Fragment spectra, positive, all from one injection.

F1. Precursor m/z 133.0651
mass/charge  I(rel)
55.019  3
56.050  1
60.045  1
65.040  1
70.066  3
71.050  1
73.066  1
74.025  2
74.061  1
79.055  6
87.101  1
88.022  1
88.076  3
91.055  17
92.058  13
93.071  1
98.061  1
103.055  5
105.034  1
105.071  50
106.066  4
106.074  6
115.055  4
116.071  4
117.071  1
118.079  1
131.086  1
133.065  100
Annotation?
Composition C9H9O+; not identified further. RT = 7.9 min.
Assigned peaks: m/z 55.019 C3H3O+ loss of C6H6; m/z 79.055 C6H7+ loss of C3H2O; m/z 91.055 C7H7+ loss of C2H2O; m/z 103.055 C8H7+ loss of CH2O; m/z 105.071 C8H9+ loss of CO; m/z 115.055 C9H7+ loss of H2O; m/z 133.065 C9H9O+ (precursor)

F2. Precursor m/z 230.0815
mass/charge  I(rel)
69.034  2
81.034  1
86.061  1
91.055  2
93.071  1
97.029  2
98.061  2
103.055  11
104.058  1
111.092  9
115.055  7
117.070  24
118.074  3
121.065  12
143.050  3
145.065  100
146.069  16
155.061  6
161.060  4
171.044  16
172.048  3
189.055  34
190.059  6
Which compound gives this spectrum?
Composition C13H12NO3+; not identified further. This ion alone may not settle the call. RT = 7.9 min.
Assigned peaks: m/z 103.055 C8H7+; m/z 115.055 C9H7+; m/z 117.070 C9H9+; m/z 121.065 C8H9O+; m/z 145.065 C10H9O+ loss of C3H3NO2; m/z 171.044 C11H7O2+ loss of C2H5NO; m/z 189.055 C11H9O3+ loss of C2H3N

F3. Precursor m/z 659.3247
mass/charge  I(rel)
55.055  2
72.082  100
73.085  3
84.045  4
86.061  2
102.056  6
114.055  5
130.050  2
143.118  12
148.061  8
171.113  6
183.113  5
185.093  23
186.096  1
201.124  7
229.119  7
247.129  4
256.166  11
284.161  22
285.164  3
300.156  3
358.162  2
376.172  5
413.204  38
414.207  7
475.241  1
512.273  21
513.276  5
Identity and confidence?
C28H47N6O12+; most likely C28H46N6O12 as [M+H]+. No structure assigned. Likely class: Carboxylic acids and derivatives. RT = 7.9 min.
Assigned peaks: m/z 72.082 C4H10N+; m/z 102.056 C4H8NO2+; m/z 114.055 C5H8NO2+; m/z 143.118 C7H15N2O+; m/z 148.061 C5H10NO4+; m/z 171.113 C8H15N2O2+; m/z 183.113 C9H15N2O2+; m/z 185.093 C8H13N2O3+; m/z 201.124 C9H17N2O3+; m/z 229.119 C10H17N2O4+; m/z 256.166 C12H22N3O3+; m/z 284.161 C13H22N3O4+
Candidates for C28H46N6O12 [M+H]+, with the chance of each: CC(=O)NC(C)C(=O)NC(C)C(=O)NC(C(=O)NC(CCC(=O)O)C(=O)NC(C(=O)NC(CCC(=O)O)C(=O)O)C(C)C)C(C)C (in silico) (0.12); something else (0.88)

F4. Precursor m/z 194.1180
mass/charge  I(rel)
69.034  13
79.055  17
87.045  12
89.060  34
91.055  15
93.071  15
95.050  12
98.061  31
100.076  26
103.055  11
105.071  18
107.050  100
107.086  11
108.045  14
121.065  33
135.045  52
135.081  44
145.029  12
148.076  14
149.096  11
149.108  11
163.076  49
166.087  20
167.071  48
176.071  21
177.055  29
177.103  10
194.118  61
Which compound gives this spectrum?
Composition C11H16NO2+; not identified further. RT = 7.9 min.
Assigned peaks: m/z 69.034 C4H5O+; m/z 79.055 C6H7+; m/z 87.045 C4H7O2+; m/z 91.055 C7H7+; m/z 93.071 C7H9+; m/z 95.050 C6H7O+ loss of C5H9NO; m/z 98.061 C5H8NO+ loss of C6H8O; m/z 100.076 C5H10NO+ loss of C6H6O; m/z 103.055 C8H7+ loss of C3H9NO2; m/z 105.071 C8H9+ loss of C3H7NO2; m/z 107.050 C7H7O+ loss of C4H9NO; m/z 107.086 C8H11+ loss of C3H5NO2; m/z 108.045 C6H6NO+ loss of C5H10O; m/z 121.065 C8H9O+ loss of C3H7NO; m/z 135.045 C8H7O2+ loss of C3H9N; m/z 135.081 C9H11O+ loss of C2H5NO; m/z 148.076 C9H10NO+ loss of C2H6O; m/z 149.096 C10H13O+ loss of CH3NO; m/z 163.076 C10H11O2+ loss of CH5N; m/z 166.087 C9H12NO2+ loss of C2H4; m/z 194.118 C11H16NO2+ (precursor)

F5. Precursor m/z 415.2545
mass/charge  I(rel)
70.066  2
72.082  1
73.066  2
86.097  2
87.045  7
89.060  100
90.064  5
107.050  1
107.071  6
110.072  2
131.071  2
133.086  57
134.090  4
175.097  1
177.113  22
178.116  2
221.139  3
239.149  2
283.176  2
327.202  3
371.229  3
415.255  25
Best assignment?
C18H38O10, seen as [M+H]+. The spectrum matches Nonaethylene glycol, OCCOCCOCCOCCOCCOCCOCCOCCOCCO (MSI level 2). Class: Organic oxygen compounds / Organooxygen compounds. RT = 7.9 min.
Assigned peaks: m/z 87.045 C4H7O2+; m/z 89.060 C4H9O2+; m/z 107.071 C4H11O3+; m/z 131.071 C6H11O3+; m/z 133.086 C6H13O3+; m/z 175.097 C8H15O4+; m/z 177.113 C8H17O4+; m/z 221.139 C10H21O5+; m/z 239.149 C10H23O6+; m/z 283.176 C12H27O7+; m/z 371.229 C16H35O9+ loss of C2H4O; m/z 415.255 C18H39O10+ (precursor)

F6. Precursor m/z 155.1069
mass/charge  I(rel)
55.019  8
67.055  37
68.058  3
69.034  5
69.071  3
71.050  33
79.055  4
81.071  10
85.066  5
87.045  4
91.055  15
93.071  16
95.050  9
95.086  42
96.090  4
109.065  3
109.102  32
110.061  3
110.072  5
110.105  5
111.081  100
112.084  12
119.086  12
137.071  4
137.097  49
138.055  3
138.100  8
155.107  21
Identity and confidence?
Composition C9H15O2+; not identified further. RT = 7.9 min.
Assigned peaks: m/z 55.019 C3H3O+; m/z 67.055 C5H7+ loss of C4H8O2; m/z 69.034 C4H5O+ loss of C5H10O; m/z 71.050 C4H7O+ loss of C5H8O; m/z 79.055 C6H7+ loss of C3H8O2; m/z 81.071 C6H9+ loss of C3H6O2; m/z 85.066 C5H9O+ loss of C4H6O; m/z 87.045 C4H7O2+ loss of C5H8; m/z 91.055 C7H7+ loss of C2H8O2; m/z 93.071 C7H9+ loss of C2H6O2; m/z 95.050 C6H7O+ loss of C3H8O; m/z 95.086 C7H11+ loss of C2H4O2; m/z 109.102 C8H13+ loss of CH2O2; m/z 111.081 C7H11O+ loss of C2H4O; m/z 119.086 C9H11+ loss of 2 H2O; m/z 137.097 C9H13O+ loss of H2O; m/z 155.107 C9H15O2+ (precursor)

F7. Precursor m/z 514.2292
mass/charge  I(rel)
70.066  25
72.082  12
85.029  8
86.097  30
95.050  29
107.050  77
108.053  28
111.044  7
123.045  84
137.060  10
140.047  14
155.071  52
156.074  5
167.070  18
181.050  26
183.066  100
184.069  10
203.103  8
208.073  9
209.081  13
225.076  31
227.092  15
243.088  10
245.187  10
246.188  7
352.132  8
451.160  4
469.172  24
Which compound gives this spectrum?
Composition C24H36NO11+; not identified further. RT = 7.9 min.
Assigned peaks: m/z 85.029 C4H5O2+; m/z 95.050 C6H7O+; m/z 107.050 C7H7O+; m/z 111.044 C6H7O2+; m/z 123.045 C7H7O2+; m/z 137.060 C8H9O2+; m/z 140.047 C7H8O3+•; m/z 155.071 C8H11O3+; m/z 167.070 C9H11O3+; m/z 181.050 C9H9O4+; m/z 183.066 C9H11O4+; m/z 209.081 C11H13O4+; m/z 225.076 C11H13O5+; m/z 227.092 C11H15O5+; m/z 243.088 C11H15O6+; m/z 469.172 C22H29O11+ loss of C2H7N

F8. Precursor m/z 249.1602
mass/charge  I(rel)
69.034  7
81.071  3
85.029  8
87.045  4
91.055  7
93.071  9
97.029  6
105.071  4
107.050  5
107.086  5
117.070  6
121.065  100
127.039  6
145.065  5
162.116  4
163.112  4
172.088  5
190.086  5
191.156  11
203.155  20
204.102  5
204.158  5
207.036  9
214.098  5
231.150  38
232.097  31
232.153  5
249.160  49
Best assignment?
Composition C14H21N2O2+; not identified further. RT = 8.0 min.
Assigned peaks: m/z 69.034 C4H5O+; m/z 85.029 C4H5O2+; m/z 87.045 C4H7O2+; m/z 91.055 C7H7+; m/z 93.071 C7H9+; m/z 97.029 C5H5O2+; m/z 105.071 C8H9+; m/z 107.050 C7H7O+; m/z 107.086 C8H11+; m/z 117.070 C9H9+; m/z 121.065 C8H9O+; m/z 145.065 C10H9O+; m/z 163.112 C11H15O+ loss of C3H6N2O; m/z 191.156 C12H19N2+ loss of C2H2O2; m/z 203.155 C13H19N2+ loss of CH2O2; m/z 204.102 C12H14NO2+ loss of C2H7N; m/z 231.150 C14H19N2O+ loss of H2O; m/z 249.160 C14H21N2O2+ (precursor)

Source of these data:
Organism: Cyrtopodium glutiniferum
Instrument: Q Exactive Plus
Preparation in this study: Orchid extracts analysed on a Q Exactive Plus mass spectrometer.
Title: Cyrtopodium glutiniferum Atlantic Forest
